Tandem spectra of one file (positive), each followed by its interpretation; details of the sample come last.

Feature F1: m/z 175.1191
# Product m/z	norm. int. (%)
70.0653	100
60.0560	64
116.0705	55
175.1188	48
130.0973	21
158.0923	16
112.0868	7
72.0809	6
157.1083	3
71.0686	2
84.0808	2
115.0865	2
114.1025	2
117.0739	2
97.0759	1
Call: C6H14N4O2, seen as [M+H]+. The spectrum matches Arginine, N=C(N)NCCCC(N)C(=O)O (MSI level 2). Belongs to Organic acids and derivatives / Carboxylic acids and derivatives. Retention time: 12 s.

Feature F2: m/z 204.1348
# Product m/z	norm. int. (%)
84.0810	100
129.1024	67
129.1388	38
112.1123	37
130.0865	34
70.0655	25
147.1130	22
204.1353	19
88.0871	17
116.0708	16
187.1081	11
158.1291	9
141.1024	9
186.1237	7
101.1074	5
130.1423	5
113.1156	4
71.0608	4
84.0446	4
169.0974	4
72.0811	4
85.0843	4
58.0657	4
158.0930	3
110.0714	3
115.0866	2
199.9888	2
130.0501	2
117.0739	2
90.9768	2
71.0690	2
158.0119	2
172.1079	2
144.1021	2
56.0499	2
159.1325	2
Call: The ion is C8H18N3O3+. Class: Carboxylic acids and derivatives. Retention time: 14 s.

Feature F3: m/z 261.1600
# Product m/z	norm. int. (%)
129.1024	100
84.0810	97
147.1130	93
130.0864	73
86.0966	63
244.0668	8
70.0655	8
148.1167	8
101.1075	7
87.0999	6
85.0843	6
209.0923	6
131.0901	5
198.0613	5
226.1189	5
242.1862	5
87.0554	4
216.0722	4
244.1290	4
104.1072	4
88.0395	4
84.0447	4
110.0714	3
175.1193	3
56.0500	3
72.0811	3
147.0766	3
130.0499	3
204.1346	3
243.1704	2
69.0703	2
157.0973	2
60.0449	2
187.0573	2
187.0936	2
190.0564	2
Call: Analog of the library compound (CCCC=CC(=O)NC(CCCCN)C(=O)O); mass difference +17.9906, +F -H. So [M+H]+ of C12H21FN2O3. The formula is firmer than the structure. Retention time: 14 s.

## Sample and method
Species: Mus musculus
Acquired on: Q Exactive
Material: ileum
Extract: methanol-water (1:1)
Method: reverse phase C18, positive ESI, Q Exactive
Title: ABX 3D Mouse Plates 1-16
Accession: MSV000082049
